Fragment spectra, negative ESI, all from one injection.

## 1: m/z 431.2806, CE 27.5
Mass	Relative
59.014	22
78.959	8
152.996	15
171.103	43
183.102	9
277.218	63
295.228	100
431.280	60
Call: Tentative composition C26H39O5-. Confidence 0.81.
Structure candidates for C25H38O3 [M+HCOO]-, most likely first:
  0.12 6-epi-ophiobolin C, CC(C)=CCCC(C)C1CCC2(C)CC3C(C(=O)CC3(C)O)C(C=O)=CCC12
  0.88 none of these
Peak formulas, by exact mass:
  59.014 C2H3O2-
  171.103 C9H15O3-
  183.102 C10H15O3-
  277.218 C18H29O2-
  295.228 C18H31O3-
  431.280 C26H39O5- precursor

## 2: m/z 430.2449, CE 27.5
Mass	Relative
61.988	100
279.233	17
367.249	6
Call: Precursor ion composition C21H36NO8-; no structure assigned.
Peak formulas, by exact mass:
  279.233 C18H31O2-

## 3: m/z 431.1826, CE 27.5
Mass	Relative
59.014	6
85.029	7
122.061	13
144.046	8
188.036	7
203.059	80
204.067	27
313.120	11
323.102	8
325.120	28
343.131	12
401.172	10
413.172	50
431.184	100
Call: C22H27N2O7-; most likely C22H28N2O7 as [M-H]-. No structure assigned. Confidence 0.75.
Peak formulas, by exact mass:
  59.014 C2H3O2-
  85.029 C4H5O2-
  122.061 C7H8NO-
  144.046 C9H6NO-
  188.036 C10H6NO3-
  203.059 C11H9NO3-•
  204.067 C11H10NO3-
  313.120 C17H17N2O4-
  323.102 C15H17NO7-•
  325.120 C18H17N2O4-
  343.131 C18H19N2O5- (C4H8O2 lost)
  401.172 C21H25N2O6- (CH2O lost)
  413.172 C22H25N2O6- (H2O lost)
  431.184 C22H27N2O7- precursor

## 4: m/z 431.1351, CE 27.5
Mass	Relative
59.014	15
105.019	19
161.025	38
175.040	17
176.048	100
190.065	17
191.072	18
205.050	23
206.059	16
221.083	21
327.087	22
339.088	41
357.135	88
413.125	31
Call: C22H23O9-; most likely C22H24O9 as [M-H]-. No structure assigned. Confidence 0.98.
Peak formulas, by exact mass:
  59.014 C2H3O2-
  105.019 C3H5O4-
  161.025 C9H5O3-
  175.040 C10H7O3-
  176.048 C10H8O3-•
  190.065 C11H10O3-•
  191.072 C11H11O3-
  205.050 C11H9O4-
  206.059 C11H10O4-•
  221.083 C12H13O4-
  327.087 C18H15O6-
  339.088 C19H15O6- (C3H8O3 lost)
  357.135 C20H21O6- (C2H2O3 lost)
  413.125 C22H21O8- (H2O lost)

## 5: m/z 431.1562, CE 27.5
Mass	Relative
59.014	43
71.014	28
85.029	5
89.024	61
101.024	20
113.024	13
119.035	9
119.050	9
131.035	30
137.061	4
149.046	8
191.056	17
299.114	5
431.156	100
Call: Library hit: osmanthuside H; C19H28O11; [M-H]-; OCC1(O)COC(OCC2OC(OCCc3ccc(O)cc3)C(O)C(O)C2O)C1O. Regioisomers cannot be ruled out by MS2. Belongs to Organooxygen compounds.
Peak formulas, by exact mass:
  59.014 C2H3O2-
  71.014 C3H3O2-
  85.029 C4H5O2-
  89.024 C3H5O3-
  101.024 C4H5O3-
  113.024 C5H5O3-
  119.035 C4H7O4-
  119.050 C8H7O-
  131.035 C5H7O4-
  149.046 C5H9O5-
  191.056 C7H11O6-
  299.114 C14H19O7-
  431.156 C19H27O11- precursor

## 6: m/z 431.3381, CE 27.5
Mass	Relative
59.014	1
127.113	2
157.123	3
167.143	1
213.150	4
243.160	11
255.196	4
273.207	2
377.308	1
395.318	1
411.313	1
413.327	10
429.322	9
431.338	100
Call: C24H47O6-; most likely C24H48O6 as [M-H]-. No structure assigned. Class: Fatty Acyls. Confidence 0.98.
Structure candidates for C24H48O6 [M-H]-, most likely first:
  0.12 CCCCCCCC(O)C(O)CCC(O)C(O)CCCCCCCCCCC(=O)O (in silico)
  0.88 none of these
Peak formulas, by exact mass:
  59.014 C2H3O2-
  127.113 C8H15O-
  157.123 C9H17O2-
  167.143 C11H19O-
  213.150 C12H21O3-
  243.160 C13H23O4-
  255.196 C15H27O3-
  273.207 C15H29O4-
  377.308 C24H41O3- (3 H2O lost)
  395.318 C24H43O4- (2 H2O lost)
  413.327 C24H45O5- (H2O lost)
  431.338 C24H47O6- precursor

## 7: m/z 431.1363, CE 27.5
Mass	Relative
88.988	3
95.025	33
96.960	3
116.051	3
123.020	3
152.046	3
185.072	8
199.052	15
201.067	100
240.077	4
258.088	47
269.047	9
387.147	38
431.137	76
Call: C23H19N4O5-; most likely C23H20N4O5 as [M-H]-. No structure assigned. Class: Carboxylic acids and derivatives. Confidence 0.95.
Peak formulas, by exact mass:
  95.025 C4H3N2O-
  185.072 C11H9N2O-
  199.052 C11H7N2O2-
  201.067 C11H9N2O2-
  240.077 C13H10N3O2-
  258.088 C13H12N3O3-
  387.147 C22H19N4O3- (CO2 lost)
  431.137 C23H19N4O5- precursor

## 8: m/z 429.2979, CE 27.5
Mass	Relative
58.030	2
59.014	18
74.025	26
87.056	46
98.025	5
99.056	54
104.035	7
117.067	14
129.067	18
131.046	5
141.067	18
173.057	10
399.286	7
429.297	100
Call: C22H41N2O6-; most likely C22H42N2O6 as [M-H]-. No structure assigned. Class: Carboxylic acids and derivatives. Confidence 0.96.
Structure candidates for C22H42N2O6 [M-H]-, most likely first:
  0.24 N-3-hydroxy-13-methyl-hexadecanoyl glycyl-serine, CC(C)CCCCCCCCCCCC(O)CC(=O)NCC(=O)NC(CO)C(=O)O
  0.08 CCCCCCCCCCCCCCC(O)CC(=O)NCC(=O)NC(CO)C(=O)O (in silico)
  0.68 none of these
Peak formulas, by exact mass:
  58.030 C2H4NO-
  59.014 C2H3O2-
  74.025 C2H4NO2-
  87.056 C3H7N2O-
  98.025 C4H4NO2-
  99.056 C4H7N2O-
  104.035 C3H6NO3-
  117.067 C4H9N2O2-
  129.067 C5H9N2O2-
  131.046 C4H7N2O3-
  141.067 C6H9N2O2-
  173.057 C6H9N2O4-
  399.286 C21H39N2O5- (CH2O lost)
  429.297 C22H41N2O6- precursor

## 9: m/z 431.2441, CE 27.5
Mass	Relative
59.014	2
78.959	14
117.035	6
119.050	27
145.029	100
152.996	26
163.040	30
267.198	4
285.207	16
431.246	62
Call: C25H35O6-; most likely C25H36O6 as [M-H]-. No structure assigned. Confidence 0.97.
Peak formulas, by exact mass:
  117.035 C8H5O-
  119.050 C8H7O-
  145.029 C9H5O2-
  163.040 C9H7O3-
  285.207 C16H29O4-
  431.246 C25H35O6- precursor

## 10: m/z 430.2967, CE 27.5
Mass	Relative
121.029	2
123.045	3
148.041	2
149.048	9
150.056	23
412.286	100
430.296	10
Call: C26H40NO4-; most likely C26H41NO4 as [M-H]-. No structure assigned. Class: Phenols. Confidence 1.00.
Peak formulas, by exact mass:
  150.056 C8H8NO2-
  412.286 C26H38NO3- (H2O lost)
  430.296 C26H40NO4- precursor

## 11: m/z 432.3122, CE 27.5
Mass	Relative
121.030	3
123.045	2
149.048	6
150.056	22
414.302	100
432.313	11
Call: C26H42NO4-; most likely C26H43NO4 as [M-H]-. No structure assigned. Class: Phenols. Confidence 1.00.
Peak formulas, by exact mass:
  150.056 C8H8NO2-
  414.302 C26H40NO3- (H2O lost)
  432.313 C26H42NO4- precursor

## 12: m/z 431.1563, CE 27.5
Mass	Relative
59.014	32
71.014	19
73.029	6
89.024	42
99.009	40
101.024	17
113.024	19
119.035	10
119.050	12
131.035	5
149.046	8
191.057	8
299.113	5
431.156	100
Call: [M-H]- of C19H28O11: osmanthuside H, OCC1(O)COC(OCC2OC(OCCc3ccc(O)cc3)C(O)C(O)C2O)C1O, or an isomer much like it. Class: Phenols. Confidence 0.91.
Structure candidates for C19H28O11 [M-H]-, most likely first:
  0.37 osmanthuside H, OCC1(O)COC(OCC2OC(OCCc3ccc(O)cc3)C(O)C(O)C2O)C1O
  0.63 none of these
Peak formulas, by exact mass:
  59.014 C2H3O2-
  71.014 C3H3O2-
  73.029 C3H5O2-
  89.024 C3H5O3-
  99.009 C4H3O3-
  101.024 C4H5O3-
  113.024 C5H5O3-
  119.035 C4H7O4-
  119.050 C8H7O-
  131.035 C5H7O4-
  149.046 C5H9O5-
  191.057 C7H11O6-
  299.113 C14H19O7-
  431.156 C19H27O11- precursor

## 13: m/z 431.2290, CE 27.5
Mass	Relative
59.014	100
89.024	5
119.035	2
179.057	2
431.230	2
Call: The ion is C21H35O9-. Confidence 1.00.
Peak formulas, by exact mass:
  59.014 C2H3O2-
  89.024 C3H5O3-
  431.230 C21H35O9- precursor

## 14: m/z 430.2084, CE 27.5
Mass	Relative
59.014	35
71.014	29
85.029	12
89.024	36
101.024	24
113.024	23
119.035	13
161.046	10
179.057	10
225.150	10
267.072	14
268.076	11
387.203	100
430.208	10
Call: The ion is C20H32NO9-. Confidence 0.96.
Peak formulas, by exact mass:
  59.014 C2H3O2-
  71.014 C3H3O2-
  85.029 C4H5O2-
  89.024 C3H5O3-
  101.024 C4H5O3-
  113.024 C5H5O3-
  119.035 C4H7O4-
  161.046 C6H9O5-
  179.057 C6H11O6-
  225.150 C13H21O3-
  267.072 C9H15O9-
  387.203 C19H31O8- (HNCO lost)
  430.208 C20H32NO9- precursor

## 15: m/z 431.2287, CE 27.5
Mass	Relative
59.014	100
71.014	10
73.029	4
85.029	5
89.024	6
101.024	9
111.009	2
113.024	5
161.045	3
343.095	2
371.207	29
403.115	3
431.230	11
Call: Level 3: related to the [M+HCOO]- ion of 3,5,5-Trimethyl-4-[3-(beta-D-glucopyranosyloxy)butyl]-2-cyclohexene-1-one, CC1=CC(=O)CC(C)(C)C1CCC(C)OC1OC(CO)C(O)C(O)C1O, with +CH2 (+14.0157 Da). That gives C20H34O7 ([M+HCOO]-). Reads as one more CH2 (methylated form or homolog).
Peak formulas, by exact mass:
  59.014 C2H3O2-
  71.014 C3H3O2-
  73.029 C3H5O2-
  85.029 C4H5O2-
  89.024 C3H5O3-
  101.024 C4H5O3-
  113.024 C5H5O3-
  161.045 C6H9O5-
  371.207 C19H31O7- (C2H4O2 lost)
  431.230 C21H35O9- precursor

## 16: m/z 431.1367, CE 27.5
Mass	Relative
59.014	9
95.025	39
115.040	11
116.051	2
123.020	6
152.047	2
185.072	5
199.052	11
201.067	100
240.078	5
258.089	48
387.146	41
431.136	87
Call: C23H19N4O5-; most likely C23H20N4O5 as [M-H]-. No structure assigned. Class: Carboxylic acids and derivatives. Confidence 0.95.
Peak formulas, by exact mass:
  59.014 C2H3O2-
  95.025 C4H3N2O-
  115.040 C5H7O3-
  123.020 C5H3N2O2-
  185.072 C11H9N2O-
  199.052 C11H7N2O2-
  201.067 C11H9N2O2-
  240.078 C13H10N3O2-
  258.089 C13H12N3O3-
  387.146 C22H19N4O3- (CO2 lost)
  431.136 C23H19N4O5- precursor

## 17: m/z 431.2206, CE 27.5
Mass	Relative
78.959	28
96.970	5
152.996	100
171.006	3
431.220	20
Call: [M-H]- of LPA 18:3, C21H37O7P. Confidence 0.97.
Peak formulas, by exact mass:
  78.959 O3P-
  96.970 H2O4P-
  152.996 C3H6O5P-
  431.220 C21H36O7P- precursor

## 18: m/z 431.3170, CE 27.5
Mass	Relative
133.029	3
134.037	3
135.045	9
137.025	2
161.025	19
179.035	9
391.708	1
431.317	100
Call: C27H43O4-; most likely C27H44O4 as [M-H]-. No structure assigned. Class: Cinnamic acids and derivatives. Confidence 0.96.
Structure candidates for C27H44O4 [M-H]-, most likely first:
  0.48 octadecyl (E)-3-(3,4-dihydroxyphenyl)prop-2-enoate, CCCCCCCCCCCCCCCCCCOC(=O)C=Cc1ccc(O)c(O)c1
  0.08 6-methylheptadecyl 3-(3,4-dihydroxyphenyl)prop-2-enoate, CCCCCCCCCCCC(C)CCCCCOC(=O)C=Cc1ccc(O)c(O)c1
  0.44 none of these
Peak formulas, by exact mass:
  133.029 C8H5O2-
  134.037 C8H6O2-•
  135.045 C8H7O2-
  137.025 C7H5O3-
  161.025 C9H5O3-
  179.035 C9H7O4-
  431.317 C27H43O4- precursor

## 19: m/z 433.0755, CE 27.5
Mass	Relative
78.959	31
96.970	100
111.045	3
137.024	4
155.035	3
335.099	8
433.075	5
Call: C13H22O14P-; most likely C13H23O14P as [M-H]-. No structure assigned. Class: Organooxygen compounds. Confidence 0.98.
Structure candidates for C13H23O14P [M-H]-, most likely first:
  0.10 O=C(O)C1(O)CC(O)C(OC2OC(CO)C(O)C(O)C2O)C(OP(=O)(O)O)C1 (in silico)
  0.90 none of these
Peak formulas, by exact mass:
  78.959 O3P-
  96.970 H2O4P-
  137.024 C7H5O3-
  335.099 C13H19O10- (H3PO4 lost)
  433.075 C13H22O14P- precursor

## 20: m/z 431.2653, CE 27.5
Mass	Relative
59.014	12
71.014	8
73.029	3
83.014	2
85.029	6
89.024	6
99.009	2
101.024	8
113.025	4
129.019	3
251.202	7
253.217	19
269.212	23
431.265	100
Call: C22H39O8-; most likely C22H40O8 as [M-H]-. No structure assigned. Confidence 0.92.
Peak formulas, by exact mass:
  59.014 C2H3O2-
  71.014 C3H3O2-
  73.029 C3H5O2-
  83.014 C4H3O2-
  85.029 C4H5O2-
  89.024 C3H5O3-
  99.009 C4H3O3-
  101.024 C4H5O3-
  113.025 C5H5O3-
  129.019 C5H5O4-
  251.202 C16H27O2-
  253.217 C16H29O2-
  269.212 C16H29O3-
  431.265 C22H39O8- precursor

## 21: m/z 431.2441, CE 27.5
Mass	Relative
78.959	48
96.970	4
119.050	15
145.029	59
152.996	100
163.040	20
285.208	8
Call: No annotation.

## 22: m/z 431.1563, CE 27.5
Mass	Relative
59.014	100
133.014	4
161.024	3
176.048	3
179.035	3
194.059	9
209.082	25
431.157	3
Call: The ion is C19H27O11-. Class: Organooxygen compounds. Confidence 1.00.
Peak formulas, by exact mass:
  59.014 C2H3O2-
  133.014 C4H5O5-
  209.082 C11H13O4-
  431.157 C19H27O11- precursor

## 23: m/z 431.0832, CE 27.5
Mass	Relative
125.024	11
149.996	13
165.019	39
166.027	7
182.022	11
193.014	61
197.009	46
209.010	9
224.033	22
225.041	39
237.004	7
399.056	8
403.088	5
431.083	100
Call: C17H19O13-; most likely C17H20O13 as [M-H]-. No structure assigned. Confidence 0.85.
Peak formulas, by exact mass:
  125.024 C6H5O3-
  165.019 C8H5O4-
  166.027 C8H6O4-•
  182.022 C8H6O5-•
  193.014 C9H5O5-
  197.009 C8H5O6-
  209.010 C9H5O6-
  224.033 C10H8O6-•
  225.041 C10H9O6-
  399.056 C16H15O12- (CH4O lost)
  403.088 C16H19O12- (CO lost)
  431.083 C17H19O13- precursor

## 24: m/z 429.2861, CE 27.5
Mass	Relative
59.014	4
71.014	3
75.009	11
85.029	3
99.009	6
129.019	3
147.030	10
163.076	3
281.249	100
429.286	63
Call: Tentative composition C23H41O7-. Confidence 0.81.
Peak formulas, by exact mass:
  75.009 C2H3O3-
  99.009 C4H3O3-
  147.030 C5H7O5-
  281.249 C18H33O2-
  429.286 C23H41O7- precursor

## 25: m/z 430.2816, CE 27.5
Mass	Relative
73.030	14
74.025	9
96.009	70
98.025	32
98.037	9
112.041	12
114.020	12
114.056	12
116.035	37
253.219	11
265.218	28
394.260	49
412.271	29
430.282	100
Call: C22H40NO7-; most likely C22H41NO7 as [M-H]-. No structure assigned. Confidence 0.98.
Structure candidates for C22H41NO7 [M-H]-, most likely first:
  0.06 Sphingofungin C, CCCCCCC(O)CCCCCCC=CC(OC(C)=O)C(O)C(O)C(N)C(=O)O
  0.06 4-acetyloxy-2-amino-3,5,14-trihydroxyicos-6-enoic acid, CCCCCCC(O)CCCCCCC=CC(O)C(OC(C)=O)C(O)C(N)C(=O)O
  0.05 Sphingofungin D, CCCCCCC(O)CCCCCCC=CC(O)C(O)C(O)C(NC(C)=O)C(=O)O
  0.05 CCCCCCC(=O)CCCCCCC=CCC(O)C(O)C(O)C(N)(CO)C(=O)O
  0.78 none of these
Peak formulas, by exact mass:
  73.030 C3H5O2-
  74.025 C2H4NO2-
  96.009 C4H2NO2-
  98.025 C4H4NO2-
  112.041 C5H6NO2-
  114.020 C4H4NO3-
  114.056 C5H8NO2-
  116.035 C4H6NO3-
  265.218 C17H29O2-
  394.260 C22H36NO5- (2 H2O lost)
  412.271 C22H38NO6- (H2O lost)
  430.282 C22H40NO7- precursor

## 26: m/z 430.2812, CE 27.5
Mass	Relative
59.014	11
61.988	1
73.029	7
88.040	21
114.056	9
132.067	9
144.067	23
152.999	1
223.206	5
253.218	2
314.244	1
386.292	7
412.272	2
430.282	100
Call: Tentative composition C22H40NO7-. Confidence 0.82.
Structure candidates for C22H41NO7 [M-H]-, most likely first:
  0.18 Sphingofungin C, CCCCCCC(O)CCCCCCC=CC(OC(C)=O)C(O)C(O)C(N)C(=O)O
  0.82 none of these
Peak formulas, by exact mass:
  59.014 C2H3O2-
  73.029 C3H5O2-
  88.040 C3H6NO2-
  114.056 C5H8NO2-
  132.067 C5H10NO3-
  144.067 C6H10NO3-
  223.206 C15H27O-
  253.218 C16H29O2-
  386.292 C21H40NO5- (CO2 lost)
  412.272 C22H38NO6- (H2O lost)
  430.282 C22H40NO7- precursor

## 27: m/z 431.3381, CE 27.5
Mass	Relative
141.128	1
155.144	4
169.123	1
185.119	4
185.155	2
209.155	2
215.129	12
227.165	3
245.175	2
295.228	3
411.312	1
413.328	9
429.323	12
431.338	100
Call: C24H47O6-; most likely C24H48O6 as [M-H]-. No structure assigned. Class: Fatty Acyls. Confidence 1.00.
Structure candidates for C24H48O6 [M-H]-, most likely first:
  0.42 Tetrasclerol F, CCCCCCCCCC(O)C(O)CCC(O)C(O)CCCCCCCCC(=O)O
  0.58 none of these
Peak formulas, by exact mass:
  141.128 C9H17O-
  155.144 C10H19O-
  169.123 C10H17O2-
  185.119 C10H17O3-
  185.155 C11H21O2-
  209.155 C13H21O2-
  215.129 C11H19O4-
  227.165 C13H23O3-
  245.175 C13H25O4-
  413.328 C24H45O5- (H2O lost)
  431.338 C24H47O6- precursor

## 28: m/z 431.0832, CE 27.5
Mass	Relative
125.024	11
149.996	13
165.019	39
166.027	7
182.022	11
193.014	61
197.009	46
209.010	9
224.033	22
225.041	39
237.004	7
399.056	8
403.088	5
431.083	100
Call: C17H19O13-; most likely C17H20O13 as [M-H]-. No structure assigned. Confidence 0.85.
Peak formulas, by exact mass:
  125.024 C6H5O3-
  165.019 C8H5O4-
  166.027 C8H6O4-•
  182.022 C8H6O5-•
  193.014 C9H5O5-
  197.009 C8H5O6-
  209.010 C9H5O6-
  224.033 C10H8O6-•
  225.041 C10H9O6-
  399.056 C16H15O12- (CH4O lost)
  403.088 C16H19O12- (CO lost)
  431.083 C17H19O13- precursor

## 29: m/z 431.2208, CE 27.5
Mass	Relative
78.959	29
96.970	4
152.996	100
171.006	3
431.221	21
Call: [M-H]- of LPA 18:3, C21H37O7P. Confidence 0.97.
Peak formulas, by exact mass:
  78.959 O3P-
  96.970 H2O4P-
  152.996 C3H6O5P-
  431.221 C21H36O7P- precursor

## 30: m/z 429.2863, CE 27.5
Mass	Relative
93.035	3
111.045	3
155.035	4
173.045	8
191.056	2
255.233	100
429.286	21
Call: Tentative composition C23H41O7-. Confidence 0.88.
Peak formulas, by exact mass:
  155.035 C7H7O4-
  173.045 C7H9O5-
  255.233 C16H31O2-
  429.286 C23H41O7- precursor

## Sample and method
Species named by the depositors: Coptis chinensis
Mass spectrometer: Q Exactive
Project: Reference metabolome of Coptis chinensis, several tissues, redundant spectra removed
